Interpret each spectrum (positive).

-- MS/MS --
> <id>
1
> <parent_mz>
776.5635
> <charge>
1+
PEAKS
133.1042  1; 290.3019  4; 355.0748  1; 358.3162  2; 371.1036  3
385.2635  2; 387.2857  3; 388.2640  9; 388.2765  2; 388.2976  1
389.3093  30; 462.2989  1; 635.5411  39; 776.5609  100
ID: Likely formula C45H78NO7P ([M+H]+, ion C45H79NO7P+). Likely class: Glycerophospholipids. Confidence 0.93. Elutes at 6.7 min.
Peak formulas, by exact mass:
  371.1036 = C20H20O5P+
  389.3093 = C28H39N+•
  635.5411 = C43H71O3+
  776.5609 = C45H79NO7P+ (precursor)

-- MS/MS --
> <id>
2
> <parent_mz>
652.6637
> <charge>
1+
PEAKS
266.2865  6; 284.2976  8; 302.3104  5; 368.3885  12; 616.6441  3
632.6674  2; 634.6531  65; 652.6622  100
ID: Cer 42:0;O2, C42H85NO3, [M+H]+ (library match). Only the total of carbons and double bonds is known. Class: ceramide. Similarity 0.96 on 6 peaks. Elutes at 9.1 min.
Peak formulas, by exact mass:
  266.2865 = C18H36N+
  284.2976 = C18H38NO+
  368.3885 = C24H50NO+
  616.6441 = C42H82NO+
  634.6531 = C42H84NO2+
  652.6622 = C42H86NO3+ (precursor)

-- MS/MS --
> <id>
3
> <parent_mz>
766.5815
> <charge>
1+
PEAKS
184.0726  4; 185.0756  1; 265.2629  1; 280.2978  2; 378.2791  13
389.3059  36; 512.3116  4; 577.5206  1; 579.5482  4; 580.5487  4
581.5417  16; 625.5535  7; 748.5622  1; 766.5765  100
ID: The ion is C44H81NO7P+. Likely class: Glycerophospholipids. Confidence 0.99. Elutes at 7.3 min.
Peak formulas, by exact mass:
  184.0726 = C5H15NO4P+
  389.3059 = C25H41O3+
  512.3116 = C27H47NO6P+
  579.5482 = C41H71O+
  580.5487 = C40H70NO+
  625.5535 = C42H73O3+
  766.5765 = C44H81NO7P+ (precursor)

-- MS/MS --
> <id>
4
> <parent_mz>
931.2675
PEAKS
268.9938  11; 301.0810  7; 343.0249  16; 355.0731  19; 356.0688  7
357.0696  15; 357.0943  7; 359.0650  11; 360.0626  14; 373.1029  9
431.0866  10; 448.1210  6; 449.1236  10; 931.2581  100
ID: Unknown. Elutes at 6.8 min.

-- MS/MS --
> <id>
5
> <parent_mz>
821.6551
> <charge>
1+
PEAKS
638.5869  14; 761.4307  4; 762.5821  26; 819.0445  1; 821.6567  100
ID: [M+Na]+ of SM 41:2;O2, C46H91N2O6P. Confidence 0.98. Elutes at 7.6 min.
Peak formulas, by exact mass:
  762.5821 = C43H82NNaO6P+
  821.6567 = C46H91N2NaO6P+ (precursor)

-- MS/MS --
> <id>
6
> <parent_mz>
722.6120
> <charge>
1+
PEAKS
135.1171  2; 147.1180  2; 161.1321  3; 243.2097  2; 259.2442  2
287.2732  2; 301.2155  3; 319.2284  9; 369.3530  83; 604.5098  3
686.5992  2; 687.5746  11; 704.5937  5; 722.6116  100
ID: [M+NH4]+ of CE 20:4;O2, C47H76O4. Confidence 0.93. Elutes at 8.5 min.
Peak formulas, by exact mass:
  319.2284 = C20H31O3+
  369.3530 = C27H45+
  687.5746 = C47H75O3+
  722.6116 = C47H80NO4+ (precursor)

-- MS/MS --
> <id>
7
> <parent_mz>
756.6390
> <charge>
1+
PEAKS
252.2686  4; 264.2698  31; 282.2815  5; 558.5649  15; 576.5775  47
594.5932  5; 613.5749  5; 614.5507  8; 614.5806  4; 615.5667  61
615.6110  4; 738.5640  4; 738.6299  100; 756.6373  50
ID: Level 3: HexCer 18:1;O2/20:0 | C44H85NO8 | [M+H]+. Elutes at 7.4 min.
Peak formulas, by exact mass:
  264.2698 = C18H34N+
  282.2815 = C18H36NO+
  558.5649 = C38H72NO+
  613.5749 = C38H77O5+
  738.6299 = C44H84NO7+
  756.6373 = C44H86NO8+ (precursor)

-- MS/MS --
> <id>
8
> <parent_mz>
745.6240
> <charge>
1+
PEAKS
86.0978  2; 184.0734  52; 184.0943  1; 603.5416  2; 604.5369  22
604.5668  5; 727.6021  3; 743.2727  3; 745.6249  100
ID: Lipid: SM 37:1;O2 (C42H85N2O6P, [M+H]+). Elutes at 6.8 min.
Peak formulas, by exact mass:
  86.0978 = C5H12N+
  184.0734 = C5H15NO4P+
  604.5668 = C39H74NO3+
  745.6249 = C42H86N2O6P+ (precursor)

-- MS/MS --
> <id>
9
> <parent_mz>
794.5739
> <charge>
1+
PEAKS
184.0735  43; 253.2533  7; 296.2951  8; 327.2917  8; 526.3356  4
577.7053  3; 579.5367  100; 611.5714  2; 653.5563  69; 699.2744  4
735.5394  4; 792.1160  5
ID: The ion is C45H81NO8P+. Likely class: Glycerophospholipids. Confidence 0.99. Elutes at 7.3 min.
Peak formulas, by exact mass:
  184.0735 = C5H15NO4P+
  253.2533 = C17H33O+
  296.2951 = C19H38NO+
  327.2917 = C20H39O3+
  579.5367 = C37H71O4+
  653.5563 = C43H73O4+
  735.5394 = C43H76O7P+

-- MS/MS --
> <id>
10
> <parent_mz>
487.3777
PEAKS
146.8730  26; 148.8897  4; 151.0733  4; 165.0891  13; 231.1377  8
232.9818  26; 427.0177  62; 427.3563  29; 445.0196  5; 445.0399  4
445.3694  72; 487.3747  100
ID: Unassigned. Elutes at 9.6 min.

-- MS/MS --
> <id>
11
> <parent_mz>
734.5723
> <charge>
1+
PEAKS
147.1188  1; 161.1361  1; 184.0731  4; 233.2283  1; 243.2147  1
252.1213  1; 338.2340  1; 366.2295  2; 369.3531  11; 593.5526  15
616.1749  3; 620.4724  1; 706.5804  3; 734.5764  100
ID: Precursor ion composition C40H81NO8P+; no structure assigned. Elutes at 7.5 min.
Peak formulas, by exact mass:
  184.0731 = C5H15NO4P+
  233.2283 = C17H29+
  338.2340 = C19H32NO4+
  366.2295 = C20H32NO5+
  369.3531 = C27H45+
  593.5526 = C38H73O4+
  706.5804 = C39H81NO7P+
  734.5764 = C40H81NO8P+ (precursor)

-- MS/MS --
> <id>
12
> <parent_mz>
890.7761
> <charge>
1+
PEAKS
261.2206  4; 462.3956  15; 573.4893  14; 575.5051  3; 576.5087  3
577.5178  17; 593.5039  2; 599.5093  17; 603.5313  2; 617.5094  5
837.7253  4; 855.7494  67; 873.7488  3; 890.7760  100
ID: The ion is C55H104NO7+. Likely class: Glycerolipids. Confidence 0.99. Elutes at 9.3 min.
Peak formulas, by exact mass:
  261.2206 = C18H29O+
  462.3956 = C29H52NO3+
  573.4893 = C37H65O4+
  575.5051 = C37H67O4+
  577.5178 = C37H69O4+
  855.7494 = C55H99O6+
  890.7760 = C55H104NO7+ (precursor)

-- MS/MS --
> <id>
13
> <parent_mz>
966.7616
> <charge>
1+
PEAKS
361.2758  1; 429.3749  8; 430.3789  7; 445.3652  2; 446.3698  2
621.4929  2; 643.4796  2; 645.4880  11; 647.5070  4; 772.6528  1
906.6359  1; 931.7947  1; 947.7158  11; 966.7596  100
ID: Level 3: TG 60:13 | C63H96O6 | [M+NH4]+. Elutes at 9.8 min.
Peak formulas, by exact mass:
  361.2758 = C23H37O3+
  429.3749 = C29H49O2+
  430.3789 = C29H50O2+•
  643.4796 = C39H65NO6+•
  645.4880 = C43H65O4+
  647.5070 = C43H67O4+
  772.6528 = C56H84O+•
  966.7596 = C63H100NO6+ (precursor)

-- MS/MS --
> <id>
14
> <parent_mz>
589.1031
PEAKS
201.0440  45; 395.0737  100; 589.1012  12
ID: No annotation. Elutes at 8.8 min.

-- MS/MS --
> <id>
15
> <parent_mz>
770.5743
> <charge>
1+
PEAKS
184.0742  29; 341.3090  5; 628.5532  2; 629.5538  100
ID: The ion is C43H81NO8P+. Likely class: Glycerophospholipids. Confidence 1.00. Elutes at 7.2 min.
Peak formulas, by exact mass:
  184.0742 = C5H15NO4P+
  629.5538 = C41H73O4+

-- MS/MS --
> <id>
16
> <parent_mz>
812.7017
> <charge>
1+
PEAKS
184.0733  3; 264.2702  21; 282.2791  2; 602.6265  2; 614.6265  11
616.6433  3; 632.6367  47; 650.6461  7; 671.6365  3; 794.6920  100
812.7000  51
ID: The ion is C48H94NO8+. Confidence 1.00. Elutes at 8.4 min.
Peak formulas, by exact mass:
  264.2702 = C18H34N+
  614.6265 = C42H80NO+
  632.6367 = C42H82NO2+
  650.6461 = C42H84NO3+
  794.6920 = C48H92NO7+
  812.7000 = C48H94NO8+ (precursor)

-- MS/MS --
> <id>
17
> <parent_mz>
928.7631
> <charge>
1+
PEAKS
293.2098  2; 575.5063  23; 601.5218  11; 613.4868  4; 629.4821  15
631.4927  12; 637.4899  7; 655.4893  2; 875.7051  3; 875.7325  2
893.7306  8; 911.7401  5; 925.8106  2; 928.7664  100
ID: The ion is C57H102NO8+. Likely class: Glycerolipids. Confidence 0.94. Elutes at 8.8 min.
Peak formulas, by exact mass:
  293.2098 = C18H29O3+
  575.5063 = C37H67O4+
  601.5218 = C39H69O4+
  613.4868 = C39H65O5+
  629.4821 = C39H65O6+
  631.4927 = C39H67O6+
  637.4899 = C37H67NO7+•
  875.7325 = C54H99O8+
  893.7306 = C57H97O7+
  911.7401 = C57H99O8+
  928.7664 = C57H102NO8+ (precursor)

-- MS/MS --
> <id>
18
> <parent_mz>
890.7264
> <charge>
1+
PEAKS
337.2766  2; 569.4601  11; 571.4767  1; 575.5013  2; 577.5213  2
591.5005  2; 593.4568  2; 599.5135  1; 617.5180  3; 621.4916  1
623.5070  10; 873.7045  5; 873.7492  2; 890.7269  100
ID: [M+NH4]+ of TG 54:9, C57H92O6 (rule-based lipid annotation). Elutes at 9.7 min.
Peak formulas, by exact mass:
  337.2766 = C21H37O3+
  569.4601 = C37H61O4+
  575.5013 = C37H67O4+
  577.5213 = C37H69O4+
  591.5005 = C37H67O5+
  593.4568 = C39H61O4+
  617.5180 = C39H69O5+
  621.4916 = C41H65O4+
  623.5070 = C41H67O4+
  873.7045 = C57H93O6+
  890.7269 = C57H96NO6+ (precursor)

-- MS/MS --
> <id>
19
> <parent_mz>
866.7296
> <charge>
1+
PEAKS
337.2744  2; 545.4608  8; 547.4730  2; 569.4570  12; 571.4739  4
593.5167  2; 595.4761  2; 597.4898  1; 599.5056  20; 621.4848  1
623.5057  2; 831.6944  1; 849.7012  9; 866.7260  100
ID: The ion is C55H96NO6+. Likely class: Glycerolipids. Confidence 0.99. Elutes at 9.7 min.
Peak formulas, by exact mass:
  337.2744 = C21H37O3+
  547.4730 = C35H63O4+
  569.4570 = C37H61O4+
  571.4739 = C37H63O4+
  593.5167 = C37H69O5+
  595.4761 = C39H63O4+
  597.4898 = C39H65O4+
  599.5056 = C39H67O4+
  621.4848 = C41H65O4+
  623.5057 = C41H67O4+
  831.6944 = C55H91O5+
  849.7012 = C55H93O6+
  866.7260 = C55H96NO6+ (precursor)

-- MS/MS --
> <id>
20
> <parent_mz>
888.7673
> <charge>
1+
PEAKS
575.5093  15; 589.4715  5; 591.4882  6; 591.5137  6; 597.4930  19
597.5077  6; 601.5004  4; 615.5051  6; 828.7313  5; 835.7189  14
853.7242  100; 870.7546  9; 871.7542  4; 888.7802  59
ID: Likely formula C55H98O7 ([M+NH4]+, ion C55H102NO7+). Confidence 0.93. Elutes at 9.1 min.
Peak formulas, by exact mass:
  597.5077 = C36H69O6+
  835.7189 = C55H95O5+
  853.7242 = C55H97O6+
  870.7546 = C55H100NO6+

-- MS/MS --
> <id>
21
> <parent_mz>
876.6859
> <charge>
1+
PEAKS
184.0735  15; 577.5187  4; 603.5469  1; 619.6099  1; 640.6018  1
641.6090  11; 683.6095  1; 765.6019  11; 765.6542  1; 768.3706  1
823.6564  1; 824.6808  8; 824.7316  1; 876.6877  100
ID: Level 3: PC O-44:6 | C52H94NO7P | [M+H]+. Elutes at 8.0 min.
Peak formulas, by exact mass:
  184.0735 = C5H15NO4P+
  577.5187 = C37H69O4+
  603.5469 = C36H76O4P+
  765.6542 = C47H90O5P+
  823.6564 = C49H92O7P+
  876.6877 = C52H95NO7P+ (precursor)

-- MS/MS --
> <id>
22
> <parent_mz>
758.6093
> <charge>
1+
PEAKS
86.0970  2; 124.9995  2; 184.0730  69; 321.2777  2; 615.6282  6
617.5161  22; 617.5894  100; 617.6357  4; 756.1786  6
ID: The ion is C43H85NO7P+. Likely class: Glycerophospholipids. Confidence 0.98. Elutes at 8.0 min.
Peak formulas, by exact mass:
  184.0730 = C5H15NO4P+
  617.5894 = C41H77O3+

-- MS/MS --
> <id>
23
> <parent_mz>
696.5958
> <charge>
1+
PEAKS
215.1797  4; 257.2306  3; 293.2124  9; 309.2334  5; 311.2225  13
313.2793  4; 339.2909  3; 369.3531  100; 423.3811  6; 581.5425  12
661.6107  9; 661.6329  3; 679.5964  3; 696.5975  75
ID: Likely formula C45H74O4 ([M+NH4]+, ion C45H78NO4+). Likely class: Steroids and steroid derivatives. Confidence 0.94. Elutes at 9.2 min.
Peak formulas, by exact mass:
  293.2124 = C18H29O3+
  311.2225 = C18H31O4+
  369.3531 = C27H45+
  696.5975 = C45H78NO4+ (precursor)

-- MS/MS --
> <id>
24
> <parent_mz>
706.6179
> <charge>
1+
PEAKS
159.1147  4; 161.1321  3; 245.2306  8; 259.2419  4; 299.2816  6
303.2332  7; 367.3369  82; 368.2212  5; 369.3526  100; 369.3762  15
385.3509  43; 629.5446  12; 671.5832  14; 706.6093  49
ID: [M+NH4]+ of CE 20:4;O, C47H76O3. Confidence 0.93. Elutes at 9.7 min.
Peak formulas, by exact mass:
  303.2332 = C20H31O2+
  367.3369 = C27H43+
  368.2212 = C23H30NO3+
  369.3526 = C27H45+
  369.3762 = C24H49O2+
  706.6093 = C47H80NO3+ (precursor)

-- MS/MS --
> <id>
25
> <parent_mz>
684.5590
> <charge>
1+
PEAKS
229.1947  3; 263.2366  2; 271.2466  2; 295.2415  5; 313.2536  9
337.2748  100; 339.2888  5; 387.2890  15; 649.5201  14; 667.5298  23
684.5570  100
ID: Head-group and chain ions give diacylglycerol: DG 18:2_22:5, C43H70O5, [M+NH4]+. Elutes at 7.5 min.
Peak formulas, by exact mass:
  295.2415 = C22H31+
  313.2536 = C22H33O+
  337.2748 = C21H37O3+
  339.2888 = C21H39O3+
  387.2890 = C25H39O3+
  649.5201 = C43H69O4+
  667.5298 = C43H71O5+
  684.5570 = C43H74NO5+ (precursor)

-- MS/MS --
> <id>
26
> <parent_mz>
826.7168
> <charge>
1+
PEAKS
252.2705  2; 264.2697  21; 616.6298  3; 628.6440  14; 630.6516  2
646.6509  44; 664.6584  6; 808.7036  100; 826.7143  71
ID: Likely formula C49H95NO8 ([M+H]+, ion C49H96NO8+). Likely class: Sphingolipids. Confidence 0.99. Elutes at 8.6 min.
Peak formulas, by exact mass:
  264.2697 = C18H34N+
  628.6440 = C43H82NO+
  646.6509 = C43H84NO2+
  664.6584 = C43H86NO3+
  808.7036 = C49H94NO7+
  826.7143 = C49H96NO8+ (precursor)

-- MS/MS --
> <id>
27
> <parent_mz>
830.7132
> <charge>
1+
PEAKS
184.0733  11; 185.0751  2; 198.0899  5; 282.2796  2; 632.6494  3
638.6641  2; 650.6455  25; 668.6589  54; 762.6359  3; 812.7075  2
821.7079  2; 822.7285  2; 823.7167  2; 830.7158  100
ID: Likely formula C48H95NO9 ([M+H]+, ion C48H96NO9+). Likely class: Sphingolipids. Confidence 0.92. Elutes at 8.2 min.
Peak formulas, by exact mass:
  184.0733 = C9H12O4+•
  650.6455 = C42H84NO3+
  668.6589 = C42H86NO4+
  830.7158 = C48H96NO9+ (precursor)

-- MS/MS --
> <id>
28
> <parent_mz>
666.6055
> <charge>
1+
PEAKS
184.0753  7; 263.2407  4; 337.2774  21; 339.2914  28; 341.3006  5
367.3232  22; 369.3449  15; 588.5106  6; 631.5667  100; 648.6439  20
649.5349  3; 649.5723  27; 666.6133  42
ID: The ion is C41H80NO5+. Likely class: Glycerolipids. Confidence 1.00. Elutes at 8.5 min.
Peak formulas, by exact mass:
  337.2774 = C24H35N+•
  339.2914 = C21H39O3+
  367.3232 = C23H43O3+
  631.5667 = C41H75O4+

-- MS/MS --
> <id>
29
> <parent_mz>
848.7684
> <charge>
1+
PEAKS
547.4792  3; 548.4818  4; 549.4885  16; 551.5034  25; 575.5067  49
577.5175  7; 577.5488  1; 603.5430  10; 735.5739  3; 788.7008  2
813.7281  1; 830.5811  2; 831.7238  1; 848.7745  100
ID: Likely formula C53H98O6 ([M+NH4]+, ion C53H102NO6+). Confidence 0.90. Elutes at 9.1 min.
Peak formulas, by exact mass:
  549.4885 = C35H65O4+
  551.5034 = C35H67O4+
  575.5067 = C37H67O4+
  577.5175 = C37H69O4+
  848.7745 = C53H102NO6+ (precursor)

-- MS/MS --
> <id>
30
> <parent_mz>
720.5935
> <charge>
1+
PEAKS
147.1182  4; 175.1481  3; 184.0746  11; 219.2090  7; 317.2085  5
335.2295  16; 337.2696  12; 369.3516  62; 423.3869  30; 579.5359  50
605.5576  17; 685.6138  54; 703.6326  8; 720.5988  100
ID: The ion is C47H78NO4+. Likely class: Steroids and steroid derivatives. Confidence 0.95. Elutes at 9.0 min.
Peak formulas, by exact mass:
  147.1182 = C11H15+
  175.1481 = C13H19+
  184.0746 = C9H12O4+•
  369.3516 = C27H45+
  579.5359 = C37H71O4+
  605.5576 = C42H71NO+•
  720.5988 = C47H78NO4+ (precursor)

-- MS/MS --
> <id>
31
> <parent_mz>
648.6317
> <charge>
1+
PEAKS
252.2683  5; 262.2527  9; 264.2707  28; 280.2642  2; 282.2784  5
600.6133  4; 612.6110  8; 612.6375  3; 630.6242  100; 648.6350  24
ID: Likely formula C42H81NO3 ([M+H]+, ion C42H82NO3+). Likely class: Sphingolipids. Confidence 0.95. Elutes at 8.5 min.
Peak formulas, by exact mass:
  252.2683 = C17H34N+
  262.2527 = C18H32N+
  264.2707 = C18H34N+
  282.2784 = C18H36NO+
  612.6110 = C42H78NO+
  630.6242 = C42H80NO2+
  648.6350 = C42H82NO3+ (precursor)

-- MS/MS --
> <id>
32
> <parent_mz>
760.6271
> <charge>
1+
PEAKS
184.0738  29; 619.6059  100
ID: The ion is C43H87NO7P+. Likely class: Glycerophospholipids. Confidence 0.94. Elutes at 8.3 min.
Peak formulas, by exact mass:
  184.0738 = C5H15NO4P+
  619.6059 = C41H79O3+

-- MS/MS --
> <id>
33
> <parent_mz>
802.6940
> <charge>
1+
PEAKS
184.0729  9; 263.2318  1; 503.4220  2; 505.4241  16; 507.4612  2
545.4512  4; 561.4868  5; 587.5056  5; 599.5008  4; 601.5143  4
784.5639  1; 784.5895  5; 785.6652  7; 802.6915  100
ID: Lipid: TG 47:4 (C50H88O6, [M+NH4]+). Elutes at 9.5 min.
Peak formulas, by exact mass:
  505.4241 = C32H57O4+
  561.4868 = C36H65O4+
  587.5056 = C38H67O4+
  599.5008 = C39H67O4+
  785.6652 = C50H89O6+
  802.6915 = C50H92NO6+ (precursor)

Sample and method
Source: Rattus norvegicus
Sample: material: plasma; method: QTOF positive mode
Study: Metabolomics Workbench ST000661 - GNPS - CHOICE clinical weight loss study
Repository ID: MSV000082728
